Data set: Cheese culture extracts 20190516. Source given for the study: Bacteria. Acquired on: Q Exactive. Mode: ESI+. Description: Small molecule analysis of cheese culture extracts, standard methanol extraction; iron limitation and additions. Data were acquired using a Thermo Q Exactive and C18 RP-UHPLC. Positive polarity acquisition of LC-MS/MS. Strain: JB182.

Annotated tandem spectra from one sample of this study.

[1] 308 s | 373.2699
strong (>30%): 84.0810 [C5H10N+] 102.0915 [C5H12NO+] 273.2540 [C15H33N2O2+] 201.1236 [C9H17N2O3+] 355.2597 [C19H35N2O4+ (loss of H2O)]
medium (5-30%): 119.1181 [C5H15N2O+] 86.0966 [C5H12N+] 71.0860 [C5H11+] 184.0970 [C9H14NO3+] 101.0235 [C4H5O3+] 85.0887 95.0857 [C7H11+] 81.0701 [C6H9+]
weak (<5%): 157.1339 [C8H17N2O+] 140.1071 [C8H14NO+] 85.1013 [C6H13+] 155.1432 [C10H19O+] 57.0704 [C4H9+]
Result: Ion C19H37N2O5+, likely [M+H]+ of C19H36N2O5; structure open.
Structure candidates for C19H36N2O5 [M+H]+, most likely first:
  17% CCCCCCCCCC(=O)NCCCCCN(O)C(=O)CCC(=O)O (in silico)
  83% something else

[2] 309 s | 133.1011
strong (>30%): 105.0700 [C8H9+ (loss of C2H4)] 133.1013 [C10H13+ (precursor)] 91.0544 [C7H7+ (loss of C3H6)]
weak (<5%): 131.0857 67.0546 [C5H7+ (loss of C5H6)] 79.0545 [C6H7+ (loss of C4H6)]
Result: Composition C10H13+; not identified further.

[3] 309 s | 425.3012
strong (>30%): 130.0501 [C5H8NO3+] 129.0660 [C5H9N2O2+] 147.0766 [C5H11N2O3+]
medium (5-30%): 84.0446 [C4H6NO+] 83.0607 [C4H7N2+] 101.0711 [C4H9N2O+] 261.2218 [C18H29O+] 81.0702 [C6H9+] 102.0551 [C4H8NO2+] 95.0856 [C7H11+] 135.1170 [C10H15+] 121.1013 [C9H13+] 107.0855 [C8H11+] 109.1012 [C8H13+]
weak (<5%): 93.0700 [C7H9+] 281.1122
Result: Ion C23H41N2O5+, likely [M+H]+ of C23H40N2O5; structure open.

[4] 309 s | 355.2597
strong (>30%): 201.1236 [C9H17N2O3+] 84.0810 [C5H10N+] 355.2593 [C19H35N2O4+ (precursor)]
medium (5-30%): 86.0966 [C5H12N+] 112.0758 [C6H10NO+] 70.0656 [C4H8N+] 184.0973 [C9H14NO3+] 95.0856 [C7H11+] 71.0860 [C5H11+] 81.0702 [C6H9+] 129.1024 [C6H13N2O+] 69.0703 [C5H9+] 67.0547 [C5H7+]
weak (<5%): 169.0978 [C8H13N2O2+] 157.1336 [C8H17N2O+] 57.0699 [C4H9+] 155.1427 [C10H19O+] 85.1014 [C6H13+]
Result: Composition C19H35N2O4+; not identified further. Another ion of the same compound would help confirm this.

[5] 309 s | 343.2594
strong (>30%): 126.0915 [C7H12NO+] 84.0810 [C5H10N+] 189.1236 [C8H17N2O3+]
medium (5-30%): 143.1181 [C7H15N2O+]
Result: Ion C18H35N2O4+, likely [M+H]+ of C18H34N2O4; structure open. Likely class: Carboxylic acids and derivatives.
Structure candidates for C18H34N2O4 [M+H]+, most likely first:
  17% CCCCCCCCCC(=O)NC(CCCCNC(C)=O)C(=O)O (in silico)
  6% CCCCCCCCCC(=O)NCCCCC(NC(C)=O)C(=O)O (in silico)
  77% something else

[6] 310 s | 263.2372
strong (>30%): 263.2372 [C18H31O+ (precursor)] 95.0856 [C7H11+] 81.0701 [C6H9+] 245.2267 [C18H29+ (loss of H2O)] 109.1013 [C8H13+]
medium (5-30%): 67.0546 121.1013 [C9H13+] 70.0655 123.1169 [C9H15+] 137.0599 133.1013 [C10H13+] 147.1170 [C11H15+] 161.1327 [C12H17+] 119.0856 [C9H11+] 93.0700 [C7H9+] 107.0856 [C8H11+] 135.1169 [C10H15+] 149.1327 [C11H17+]
Result: FA 18:2, C18H32O2, [M+H-H2O]+ (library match). Double-bond position and branching are not determined. (fatty acid)

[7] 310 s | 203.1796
strong (>30%): 133.1013 [C10H13+ (loss of C5H10)] 203.1795 [C15H23+ (precursor)] 161.1326 [C12H17+ (loss of C3H6)] 119.0856 [C9H11+ (loss of C6H12)] 159.1170 [C12H15+ (loss of C3H8)] 185.1326 105.0700 [C8H9+ (loss of C7H14)] 147.1169 [C11H15+ (loss of C4H8)] 91.0543 [C7H7+] 175.1483 [C13H19+ (loss of C2H4)] 133.0649 147.0806
medium (5-30%): 143.0857 117.0700 [C9H9+ (loss of C6H14)] 81.0701 [C6H9+] 131.0856 [C10H11+ (loss of C5H12)] 129.0700 95.0856 [C7H11+]
Result: Composition C15H23+; not identified further.

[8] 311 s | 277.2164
strong (>30%): 277.2166 [C18H29O2+ (precursor)] 135.1169 [C10H15+] 93.0700 [C7H9+] 121.1013 [C9H13+] 107.0857 [C8H11+]
medium (5-30%): 81.0701 [C6H9+] 95.0856 [C7H11+] 149.1328 [C11H17+] 79.0545 [C6H7+] 67.0547 [C5H7+] 109.1013 [C8H13+] 133.1013 [C10H13+] 83.0857 [C6H11+] 259.2061 [C18H27O+ (loss of H2O)] 147.1171 [C11H15+] 119.0857 [C9H11+] 69.0703 [C5H9+] 105.0700 [C8H9+]
Result: Composition C18H29O2+; not identified further.
